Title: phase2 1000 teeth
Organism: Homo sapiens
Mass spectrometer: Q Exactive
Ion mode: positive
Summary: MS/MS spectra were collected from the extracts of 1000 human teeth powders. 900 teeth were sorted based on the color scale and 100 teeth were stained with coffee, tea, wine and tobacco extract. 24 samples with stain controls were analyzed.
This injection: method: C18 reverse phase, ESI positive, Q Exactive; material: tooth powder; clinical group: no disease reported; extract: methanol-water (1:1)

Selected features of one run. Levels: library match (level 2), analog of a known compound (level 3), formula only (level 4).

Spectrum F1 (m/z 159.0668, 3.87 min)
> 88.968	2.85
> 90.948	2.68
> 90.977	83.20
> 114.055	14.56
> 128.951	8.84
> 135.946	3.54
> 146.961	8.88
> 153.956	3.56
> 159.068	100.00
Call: No confident match or formula.

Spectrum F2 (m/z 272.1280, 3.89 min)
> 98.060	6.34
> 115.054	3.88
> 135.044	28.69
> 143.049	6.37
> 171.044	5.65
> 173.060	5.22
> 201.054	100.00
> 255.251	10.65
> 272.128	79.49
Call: Level 3: C16H17NO3 | [M+H]+ | Piperyline or isomer | O=C(C=CC=Cc1ccc2c(c1)OCO2)N1CCCC1. Belongs to Benzodioxoles.
Fragment ions: 272.128 = C16H18NO3+ precursor | 201.054 = C12H9O3+ (C4H9N lost) | 173.060 = C11H9O2+ (C5H9NO lost) | 171.044 = C11H7O2+ | 143.049 = C10H7O+ | 135.044 = C8H7O2+ | 115.054 = C9H7+ | 98.060 = C5H8NO+

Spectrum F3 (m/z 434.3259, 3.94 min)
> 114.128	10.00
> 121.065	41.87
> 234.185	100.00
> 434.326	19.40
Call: Composition C26H44NO4+; not identified further. Estimated probability 0.94.
Fragment ions: 434.326 = C26H44NO4+ precursor | 234.185 = C15H24NO+ | 121.065 = C8H9O+ | 114.128 = C7H16N+

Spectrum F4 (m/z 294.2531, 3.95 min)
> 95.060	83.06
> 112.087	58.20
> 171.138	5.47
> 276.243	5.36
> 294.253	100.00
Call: Likely formula C17H31N3O ([M+H]+, ion C17H32N3O+). Likely class: Fatty Acyls. Estimated probability 0.98.
Fragment ions: 294.253 = C17H32N3O+ precursor | 276.243 = C17H30N3+ (H2O lost) | 112.087 = C5H10N3+ | 95.060 = C5H7N2+

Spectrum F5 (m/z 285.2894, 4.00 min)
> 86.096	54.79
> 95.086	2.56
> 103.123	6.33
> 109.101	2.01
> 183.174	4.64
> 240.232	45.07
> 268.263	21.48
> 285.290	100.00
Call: Likely formula C17H36N2O ([M+H]+, ion C17H37N2O+). Estimated probability 0.89.
Fragment ions: 285.290 = C17H37N2O+ precursor | 268.263 = C17H34NO+ (NH3 lost) | 240.232 = C15H30NO+ (C2H7N lost) | 183.174 = C12H23O+ | 103.123 = C5H15N2+ | 95.086 = C7H11+ | 86.096 = C5H12N+
